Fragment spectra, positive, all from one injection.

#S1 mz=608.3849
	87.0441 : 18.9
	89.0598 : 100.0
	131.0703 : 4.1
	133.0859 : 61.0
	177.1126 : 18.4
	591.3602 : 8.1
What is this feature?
Level 3: C26H54O14 | [M+NH4]+ | HO-PEG13-OH or isomer | OCCOCCOCCOCCOCCOCCOCCOCCOCCOCCOCCOCCOCCO. Retention 3.1 min.
Annotated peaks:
87.0441: C4H7O2+
89.0598: C4H9O2+
133.0859: C6H13O3+
177.1126: C8H17O4+

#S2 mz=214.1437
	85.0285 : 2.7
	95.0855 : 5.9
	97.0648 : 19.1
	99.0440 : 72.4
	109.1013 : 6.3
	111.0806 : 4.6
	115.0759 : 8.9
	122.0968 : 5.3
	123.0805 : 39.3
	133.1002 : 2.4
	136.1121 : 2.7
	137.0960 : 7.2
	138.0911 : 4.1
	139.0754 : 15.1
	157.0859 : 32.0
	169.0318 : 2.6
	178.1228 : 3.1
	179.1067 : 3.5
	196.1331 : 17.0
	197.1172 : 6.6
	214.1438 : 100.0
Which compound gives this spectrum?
Ion formula C11H20NO3+; adduct and structure open. (p = 0.99). Retention 3.1 min.
Annotated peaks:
95.0855: C7H11+
97.0648: C6H9O+
99.0440: C5H7O2+
109.1013: C8H13+
111.0806: C7H11O+
115.0759: C6H11O2+ loss of C5H9NO
122.0968: C8H12N+ loss of C3H8O3
137.0960: C9H13O+ loss of C2H7NO2
138.0911: C8H12NO+ loss of C3H8O2
139.0754: C8H11O2+ loss of C3H9NO
157.0859: C8H13O3+ loss of C3H7N
178.1228: C11H16NO+ loss of 2 H2O
179.1067: C11H15O2+ loss of H2O + NH3
196.1331: C11H18NO2+ loss of H2O
197.1172: C11H17O3+ loss of NH3
214.1438: C11H20NO3+ (precursor)

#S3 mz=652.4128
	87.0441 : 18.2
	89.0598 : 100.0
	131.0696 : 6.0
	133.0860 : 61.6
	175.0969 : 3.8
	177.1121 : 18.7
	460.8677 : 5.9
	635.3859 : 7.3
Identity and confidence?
C28H58O15, [M+NH4]+: HO-PEG14-OH or an isomer (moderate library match). OCCOCCOCCOCCOCCOCCOCCOCCOCCOCCOCCOCCOCCOCCO. Retention 3.2 min.
Annotated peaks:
87.0441: C4H7O2+
89.0598: C4H9O2+
131.0696: C6H11O3+
133.0860: C6H13O3+
175.0969: C8H15O4+
177.1121: C8H17O4+
635.3859: C28H59O15+ loss of NH3

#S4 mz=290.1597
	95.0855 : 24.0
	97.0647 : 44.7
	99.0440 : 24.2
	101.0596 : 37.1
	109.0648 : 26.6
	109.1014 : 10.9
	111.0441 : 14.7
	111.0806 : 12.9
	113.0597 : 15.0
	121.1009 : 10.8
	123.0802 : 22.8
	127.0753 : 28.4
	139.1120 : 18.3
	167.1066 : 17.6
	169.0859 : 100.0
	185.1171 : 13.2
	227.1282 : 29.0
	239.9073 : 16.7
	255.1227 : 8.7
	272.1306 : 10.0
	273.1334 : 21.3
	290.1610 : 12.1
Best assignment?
Ion formula C13H24NO6+; adduct and structure open. (p = 0.98). Retention 3.8 min.
Annotated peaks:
95.0855: C7H11+
97.0647: C6H9O+
99.0440: C5H7O2+
101.0596: C5H9O2+
109.0648: C7H9O+
109.1014: C8H13+
111.0441: C6H7O2+
111.0806: C7H11O+
113.0597: C6H9O2+
121.1009: C9H13+
127.0753: C7H11O2+
139.1120: C9H15O+
167.1066: C10H15O2+
169.0859: C9H13O3+
185.1171: C10H17O3+
227.1282: C12H19O4+ loss of CH5NO2
255.1227: C13H19O5+ loss of H2O + NH3
273.1334: C13H21O6+ loss of NH3
290.1610: C13H24NO6+ (precursor)

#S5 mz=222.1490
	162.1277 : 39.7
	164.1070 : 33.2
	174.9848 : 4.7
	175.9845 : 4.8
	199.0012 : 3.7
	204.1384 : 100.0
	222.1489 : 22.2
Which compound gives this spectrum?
Ion formula C13H20NO2+; adduct and structure open. (p = 1.00). Retention 4.1 min.
Annotated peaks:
162.1277: C11H16N+ loss of C2H4O2
164.1070: C10H14NO+ loss of C3H6O
204.1384: C13H18NO+ loss of H2O
222.1489: C13H20NO2+ (precursor)

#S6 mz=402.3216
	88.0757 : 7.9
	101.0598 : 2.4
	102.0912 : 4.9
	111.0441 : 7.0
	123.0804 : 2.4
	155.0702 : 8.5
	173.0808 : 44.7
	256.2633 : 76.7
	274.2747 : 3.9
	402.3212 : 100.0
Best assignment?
C22H44NO5+; most likely C22H43NO5 as [M+H]+. No structure assigned. (p = 0.82). Retention 4.4 min.
Chance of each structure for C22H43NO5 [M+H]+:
CCCCCCCCCCCCN(CCO)CCOC(=O)CCCCC(=O)O (in silico): 16%
something else: 84%
Annotated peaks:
88.0757: C4H10NO+
102.0912: C5H12NO+
111.0441: C6H7O2+
155.0702: C8H11O3+
173.0808: C8H13O4+
256.2633: C16H34NO+
274.2747: C16H36NO2+
402.3212: C22H44NO5+ (precursor)

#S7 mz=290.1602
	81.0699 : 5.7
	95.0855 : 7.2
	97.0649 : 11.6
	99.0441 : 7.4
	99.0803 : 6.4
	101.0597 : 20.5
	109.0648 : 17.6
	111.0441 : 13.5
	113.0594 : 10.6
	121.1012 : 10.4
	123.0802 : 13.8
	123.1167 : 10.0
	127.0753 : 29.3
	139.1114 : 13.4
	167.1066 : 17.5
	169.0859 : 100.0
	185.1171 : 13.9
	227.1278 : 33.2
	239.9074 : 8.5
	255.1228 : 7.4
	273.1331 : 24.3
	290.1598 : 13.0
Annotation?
Ion formula C13H24NO6+; adduct and structure open. (p = 0.99). Retention 4.6 min.
Annotated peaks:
81.0699: C6H9+
95.0855: C7H11+
97.0649: C6H9O+
99.0441: C5H7O2+
99.0803: C6H11O+
101.0597: C5H9O2+
109.0648: C7H9O+
111.0441: C6H7O2+
113.0594: C6H9O2+
121.1012: C9H13+
123.1167: C9H15+
127.0753: C7H11O2+
139.1114: C9H15O+
167.1066: C10H15O2+
169.0859: C9H13O3+
185.1171: C10H17O3+
227.1278: C12H19O4+ loss of CH5NO2
255.1228: C13H19O5+ loss of H2O + NH3
273.1331: C13H21O6+ loss of NH3
290.1598: C13H24NO6+ (precursor)

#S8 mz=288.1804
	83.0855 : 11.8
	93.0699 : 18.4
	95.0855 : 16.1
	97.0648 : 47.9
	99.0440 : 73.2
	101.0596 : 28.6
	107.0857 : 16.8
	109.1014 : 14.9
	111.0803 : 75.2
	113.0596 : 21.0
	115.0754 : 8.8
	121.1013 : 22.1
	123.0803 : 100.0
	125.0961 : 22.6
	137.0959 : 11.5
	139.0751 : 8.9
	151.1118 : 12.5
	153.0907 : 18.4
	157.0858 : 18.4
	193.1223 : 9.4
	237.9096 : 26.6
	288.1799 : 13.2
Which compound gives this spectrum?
Ion formula C14H26NO5+; adduct and structure open. (p = 0.96). Retention 4.7 min.
Annotated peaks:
83.0855: C6H11+
93.0699: C7H9+
95.0855: C7H11+
97.0648: C6H9O+
99.0440: C5H7O2+
101.0596: C5H9O2+
107.0857: C8H11+
109.1014: C8H13+
111.0803: C7H11O+
113.0596: C6H9O2+
115.0754: C6H11O2+
121.1013: C9H13+
125.0961: C8H13O+
137.0959: C9H13O+
139.0751: C8H11O2+
151.1118: C10H15O+
153.0907: C9H13O2+
157.0858: C8H13O3+
193.1223: C12H17O2+ loss of C2H9NO3
288.1799: C14H26NO5+ (precursor)

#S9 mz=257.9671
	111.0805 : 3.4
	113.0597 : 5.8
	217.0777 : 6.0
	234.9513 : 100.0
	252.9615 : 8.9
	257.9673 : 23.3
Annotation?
No annotation. Retention 4.8 min.

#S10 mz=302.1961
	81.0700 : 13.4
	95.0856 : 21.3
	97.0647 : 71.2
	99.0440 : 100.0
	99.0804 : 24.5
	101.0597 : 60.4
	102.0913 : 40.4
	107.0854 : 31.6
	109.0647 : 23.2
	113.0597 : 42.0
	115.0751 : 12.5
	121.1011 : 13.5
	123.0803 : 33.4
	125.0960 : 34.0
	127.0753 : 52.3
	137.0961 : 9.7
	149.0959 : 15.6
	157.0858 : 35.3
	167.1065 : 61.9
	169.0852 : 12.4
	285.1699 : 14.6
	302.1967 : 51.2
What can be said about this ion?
Ion formula C15H28NO5+; adduct and structure open. (p = 0.98). Retention 4.8 min.
Annotated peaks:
81.0700: C6H9+
95.0856: C7H11+
97.0647: C6H9O+
99.0440: C5H7O2+
99.0804: C6H11O+
101.0597: C5H9O2+
107.0854: C8H11+
109.0647: C7H9O+
113.0597: C6H9O2+
115.0751: C6H11O2+
121.1011: C9H13+
125.0960: C8H13O+
127.0753: C7H11O2+
137.0961: C9H13O+
149.0959: C10H13O+
157.0858: C8H13O3+
167.1065: C10H15O2+
169.0852: C9H13O3+
285.1699: C15H25O5+ loss of NH3
302.1967: C15H28NO5+ (precursor)

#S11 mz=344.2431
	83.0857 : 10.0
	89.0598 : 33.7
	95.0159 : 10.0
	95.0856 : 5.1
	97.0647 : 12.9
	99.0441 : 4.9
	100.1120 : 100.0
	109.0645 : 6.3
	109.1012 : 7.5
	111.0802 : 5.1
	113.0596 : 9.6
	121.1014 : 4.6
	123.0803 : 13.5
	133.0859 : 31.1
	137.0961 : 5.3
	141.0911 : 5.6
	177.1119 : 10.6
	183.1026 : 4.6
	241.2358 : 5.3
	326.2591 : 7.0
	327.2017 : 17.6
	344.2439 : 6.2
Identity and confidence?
Ion formula C18H34NO5+; adduct and structure open. (p = 0.90). Retention 4.8 min.
Annotated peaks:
83.0857: C6H11+
95.0856: C7H11+
97.0647: C6H9O+
99.0441: C5H7O2+
100.1120: C6H14N+
109.0645: C7H9O+
109.1012: C8H13+
111.0802: C7H11O+
113.0596: C6H9O2+
121.1014: C9H13+
137.0961: C9H13O+
141.0911: C8H13O2+
183.1026: C10H15O3+
344.2439: C18H34NO5+ (precursor)

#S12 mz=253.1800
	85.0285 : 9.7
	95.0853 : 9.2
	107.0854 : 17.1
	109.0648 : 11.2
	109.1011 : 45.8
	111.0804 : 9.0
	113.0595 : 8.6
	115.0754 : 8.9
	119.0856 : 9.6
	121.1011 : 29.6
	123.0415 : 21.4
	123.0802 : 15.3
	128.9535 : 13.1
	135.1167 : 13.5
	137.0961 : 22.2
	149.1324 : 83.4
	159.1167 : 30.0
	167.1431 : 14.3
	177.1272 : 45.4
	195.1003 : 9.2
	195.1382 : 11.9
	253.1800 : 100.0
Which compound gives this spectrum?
C15H25O3+; most likely C15H24O3 as [M+H]+. No structure assigned. (p = 0.88). Retention 5.2 min.
Annotated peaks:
85.0285: C4H5O2+
95.0853: C7H11+
107.0854: C8H11+
109.0648: C7H9O+
109.1011: C8H13+
111.0804: C7H11O+
113.0595: C6H9O2+
115.0754: C6H11O2+
119.0856: C9H11+
121.1011: C9H13+
135.1167: C10H15+
137.0961: C9H13O+
149.1324: C11H17+
159.1167: C12H15+ loss of C3H10O3
167.1431: C11H19O+ loss of C4H6O2
177.1272: C12H17O+ loss of C3H8O2
195.1382: C12H19O2+ loss of C3H6O
253.1800: C15H25O3+ (precursor)

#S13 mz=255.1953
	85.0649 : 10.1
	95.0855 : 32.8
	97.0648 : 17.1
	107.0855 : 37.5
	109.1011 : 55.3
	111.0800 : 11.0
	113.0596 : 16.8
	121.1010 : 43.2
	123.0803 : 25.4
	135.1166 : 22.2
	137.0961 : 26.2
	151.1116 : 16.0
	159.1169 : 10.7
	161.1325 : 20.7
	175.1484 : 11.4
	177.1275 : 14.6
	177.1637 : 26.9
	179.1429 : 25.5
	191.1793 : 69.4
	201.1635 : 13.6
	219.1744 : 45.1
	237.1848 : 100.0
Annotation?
Ion formula C15H27O3+; adduct and structure open. (p = 1.00). Retention 5.4 min.
Annotated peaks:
85.0649: C5H9O+
95.0855: C7H11+
97.0648: C6H9O+
107.0855: C8H11+
109.1011: C8H13+
111.0800: C7H11O+
113.0596: C6H9O2+
121.1010: C9H13+
135.1166: C10H15+
137.0961: C9H13O+
151.1116: C10H15O+
159.1169: C12H15+ loss of C3H12O3
161.1325: C12H17+ loss of C3H10O3
175.1484: C13H19+ loss of C2H8O3
177.1275: C12H17O+ loss of C3H10O2
177.1637: C13H21+ loss of C2H6O3
179.1429: C12H19O+ loss of C3H8O2
191.1793: C14H23+ loss of CH2O2 + H2O
201.1635: C15H21+ loss of 3 H2O
219.1744: C15H23O+ loss of 2 H2O
237.1848: C15H25O2+ loss of H2O

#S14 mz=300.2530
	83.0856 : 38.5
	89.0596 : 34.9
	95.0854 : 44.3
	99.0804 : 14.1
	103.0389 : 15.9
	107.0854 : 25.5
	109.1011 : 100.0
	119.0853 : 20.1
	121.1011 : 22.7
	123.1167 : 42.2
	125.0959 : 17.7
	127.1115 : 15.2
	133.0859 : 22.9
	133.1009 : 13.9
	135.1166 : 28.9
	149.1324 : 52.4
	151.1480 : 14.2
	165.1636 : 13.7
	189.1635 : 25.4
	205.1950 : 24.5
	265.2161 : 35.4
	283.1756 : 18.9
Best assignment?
C17H34NO3+; most likely C17H30O3 as [M+NH4]+. No structure assigned. (p = 0.95). Retention 5.6 min.
Annotated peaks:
83.0856: C6H11+
95.0854: C7H11+
99.0804: C6H11O+
103.0389: C4H7O3+
107.0854: C8H11+
109.1011: C8H13+
119.0853: C9H11+
121.1011: C9H13+
123.1167: C9H15+
125.0959: C8H13O+
127.1115: C8H15O+
133.1009: C10H13+
135.1166: C10H15+
149.1324: C11H17+
151.1480: C11H19+
165.1636: C12H21+
189.1635: C14H21+
205.1950: C15H25+ loss of C2H9NO3
265.2161: C17H29O2+ loss of H2O + NH3

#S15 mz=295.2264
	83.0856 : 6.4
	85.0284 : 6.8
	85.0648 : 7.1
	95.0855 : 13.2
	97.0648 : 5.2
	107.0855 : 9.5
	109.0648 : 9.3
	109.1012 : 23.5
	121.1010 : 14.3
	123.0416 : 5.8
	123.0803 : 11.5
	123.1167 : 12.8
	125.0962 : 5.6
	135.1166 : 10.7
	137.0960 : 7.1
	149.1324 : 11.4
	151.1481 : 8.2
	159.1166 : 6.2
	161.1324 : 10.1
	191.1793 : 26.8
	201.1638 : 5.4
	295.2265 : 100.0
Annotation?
Ion formula C18H31O3+; adduct and structure open. (p = 1.00). Retention 5.7 min.
Annotated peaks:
83.0856: C6H11+
85.0284: C4H5O2+
85.0648: C5H9O+
95.0855: C7H11+
97.0648: C6H9O+
107.0855: C8H11+
109.0648: C7H9O+
109.1012: C8H13+
121.1010: C9H13+
123.1167: C9H15+
125.0962: C8H13O+
135.1166: C10H15+
137.0960: C9H13O+
149.1324: C11H17+
151.1481: C11H19+
159.1166: C12H15+
161.1324: C12H17+
191.1793: C14H23+
201.1638: C15H21+ loss of C3H10O3
295.2265: C18H31O3+ (precursor)

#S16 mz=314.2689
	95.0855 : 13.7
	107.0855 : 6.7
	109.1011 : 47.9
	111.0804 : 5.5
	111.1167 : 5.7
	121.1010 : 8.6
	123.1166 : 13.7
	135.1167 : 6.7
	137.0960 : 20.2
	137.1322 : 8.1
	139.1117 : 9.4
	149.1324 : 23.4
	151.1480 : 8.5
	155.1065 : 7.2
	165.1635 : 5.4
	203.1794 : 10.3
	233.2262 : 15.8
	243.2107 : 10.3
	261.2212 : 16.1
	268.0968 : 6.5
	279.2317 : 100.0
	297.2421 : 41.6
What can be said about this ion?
Ion formula C18H36NO3+; adduct and structure open. (p = 1.00). Retention 5.8 min.
Annotated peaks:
95.0855: C7H11+
107.0855: C8H11+
109.1011: C8H13+
111.0804: C7H11O+
111.1167: C8H15+
121.1010: C9H13+
123.1166: C9H15+
135.1167: C10H15+
137.0960: C9H13O+
137.1322: C10H17+
139.1117: C9H15O+
149.1324: C11H17+
151.1480: C11H19+
155.1065: C9H15O2+
165.1635: C12H21+
203.1794: C15H23+
233.2262: C17H29+ loss of CH7NO3
243.2107: C18H27+ loss of H9NO3
261.2212: C18H29O+ loss of 2 H2O + NH3
279.2317: C18H31O2+ loss of H2O + NH3
297.2421: C18H33O3+ loss of NH3

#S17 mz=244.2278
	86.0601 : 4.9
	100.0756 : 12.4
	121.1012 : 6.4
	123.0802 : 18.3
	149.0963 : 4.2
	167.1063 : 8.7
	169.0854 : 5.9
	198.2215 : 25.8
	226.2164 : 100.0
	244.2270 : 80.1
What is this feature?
C14H30NO2+; most likely C14H29NO2 as [M+H]+. No structure assigned. (p = 0.84). Retention 5.8 min.
Annotated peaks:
86.0601: C4H8NO+
100.0756: C5H10NO+
121.1012: C9H13+
198.2215: C13H28N+ loss of CH2O2
226.2164: C14H28NO+ loss of H2O
244.2270: C14H30NO2+ (precursor)

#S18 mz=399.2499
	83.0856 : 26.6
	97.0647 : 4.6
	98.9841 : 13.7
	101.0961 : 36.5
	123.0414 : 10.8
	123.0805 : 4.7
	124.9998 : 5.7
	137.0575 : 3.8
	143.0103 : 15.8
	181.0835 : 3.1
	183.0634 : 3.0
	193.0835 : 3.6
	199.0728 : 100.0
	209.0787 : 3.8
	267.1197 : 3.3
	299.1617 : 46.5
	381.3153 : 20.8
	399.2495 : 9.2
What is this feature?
Tentative: Tri(butoxyethyl)phosphate (C18H39O7P, [M+H]+), CCCCOCCOP(=O)(OCCOCCCC)OCCOCCCC, or a close isomer. Retention 5.9 min.
Annotated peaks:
83.0856: C6H11+
98.9841: H4O4P+
101.0961: C6H13O+
124.9998: C2H6O4P+
143.0103: C2H8O5P+
199.0728: C6H16O5P+
299.1617: C12H28O6P+
399.2495: C18H40O7P+ (precursor)

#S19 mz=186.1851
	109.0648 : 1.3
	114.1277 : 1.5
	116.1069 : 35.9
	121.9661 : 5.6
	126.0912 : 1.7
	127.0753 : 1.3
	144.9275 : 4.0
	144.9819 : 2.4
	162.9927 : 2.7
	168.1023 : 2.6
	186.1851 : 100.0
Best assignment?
C11H24NO+; most likely C11H23NO as [M+H]+. No structure assigned. (p = 0.94). Retention 5.9 min.
Chance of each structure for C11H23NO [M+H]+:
4-methyl-N-(2-methylbutyl)pentanamide, CCC(C)CNC(=O)CCC(C)C: 18%
CCC(C)CNC(=O)C(C)C(C)C (in silico): 7%
N-[(2S)-2-methylbutyl]hexanamide, CCCCCC(=O)NCC(C)CC: 3%
something else: 72%
Annotated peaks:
114.1277: C7H16N+ loss of C4H8O
116.1069: C6H14NO+ loss of C5H10
186.1851: C11H24NO+ (precursor)

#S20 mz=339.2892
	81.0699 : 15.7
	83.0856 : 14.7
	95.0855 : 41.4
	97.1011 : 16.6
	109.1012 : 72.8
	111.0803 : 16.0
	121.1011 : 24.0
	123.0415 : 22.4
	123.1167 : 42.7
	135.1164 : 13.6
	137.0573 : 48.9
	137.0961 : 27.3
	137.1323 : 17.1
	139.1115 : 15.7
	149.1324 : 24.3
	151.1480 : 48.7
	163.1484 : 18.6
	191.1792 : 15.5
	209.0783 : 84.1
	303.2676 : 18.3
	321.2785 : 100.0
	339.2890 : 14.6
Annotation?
Ion formula C21H39O3+; adduct and structure open. (p = 0.99). Retention 6.1 min.
Annotated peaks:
81.0699: C6H9+
83.0856: C6H11+
95.0855: C7H11+
97.1011: C7H13+
109.1012: C8H13+
111.0803: C7H11O+
121.1011: C9H13+
123.1167: C9H15+
135.1164: C10H15+
137.0961: C9H13O+
137.1323: C10H17+
139.1115: C9H15O+
149.1324: C11H17+
151.1480: C11H19+
163.1484: C12H19+
191.1792: C14H23+
303.2676: C21H35O+ loss of 2 H2O
321.2785: C21H37O2+ loss of H2O
339.2890: C21H39O3+ (precursor)

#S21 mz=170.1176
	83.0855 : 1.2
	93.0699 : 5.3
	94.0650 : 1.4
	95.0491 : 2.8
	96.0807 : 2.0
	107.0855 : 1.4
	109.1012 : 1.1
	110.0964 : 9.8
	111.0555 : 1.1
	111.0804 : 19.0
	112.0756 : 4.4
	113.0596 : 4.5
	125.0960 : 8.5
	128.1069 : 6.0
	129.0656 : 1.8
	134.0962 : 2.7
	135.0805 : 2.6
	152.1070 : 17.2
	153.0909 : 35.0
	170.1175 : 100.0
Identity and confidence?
C9H16NO2+; most likely C9H15NO2 as [M+H]+. No structure assigned. (p = 0.86). Retention 7.9 min.
Annotated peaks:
93.0699: C7H9+ loss of C2H7NO2
94.0650: C6H8N+ loss of C3H8O2
95.0491: C6H7O+ loss of C3H9NO
96.0807: C6H10N+ loss of C3H6O2
110.0964: C7H12N+ loss of C2H4O2
111.0804: C7H11O+ loss of C2H5NO
112.0756: C6H10NO+ loss of C3H6O
113.0596: C6H9O2+ loss of C3H7N
125.0960: C8H13O+ loss of CH3NO
128.1069: C7H14NO+ loss of C2H2O
134.0962: C9H12N+ loss of 2 H2O
135.0805: C9H11O+ loss of H2O + NH3
152.1070: C9H14NO+ loss of H2O
153.0909: C9H13O2+ loss of NH3
170.1175: C9H16NO2+ (precursor)

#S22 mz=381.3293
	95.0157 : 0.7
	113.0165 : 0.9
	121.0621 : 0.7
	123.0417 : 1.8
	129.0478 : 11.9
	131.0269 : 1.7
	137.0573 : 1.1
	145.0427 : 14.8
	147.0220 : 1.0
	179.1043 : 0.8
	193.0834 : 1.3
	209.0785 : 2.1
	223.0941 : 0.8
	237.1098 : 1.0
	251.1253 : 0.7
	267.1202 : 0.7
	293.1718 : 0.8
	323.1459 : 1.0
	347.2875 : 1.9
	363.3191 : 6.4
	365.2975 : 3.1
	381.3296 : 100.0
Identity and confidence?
Not annotated. Retention 7.9 min.

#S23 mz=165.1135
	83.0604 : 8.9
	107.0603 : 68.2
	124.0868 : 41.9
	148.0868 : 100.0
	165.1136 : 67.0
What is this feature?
Ion formula C8H13N4+; adduct and structure open. (p = 1.00). Retention 8.1 min.
Annotated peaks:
83.0604: C4H7N2+ loss of C4H6N2
107.0603: C6H7N2+ loss of C2H6N2
124.0868: C6H10N3+ loss of C2H3N
148.0868: C8H10N3+ loss of NH3
165.1136: C8H13N4+ (precursor)

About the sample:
MS platform: Q Exactive
Sample: run type: blank; method: C18 reverse phase, Q Exactive, positive ESI
Study: Lab ETNP 2017 and 2018
Repository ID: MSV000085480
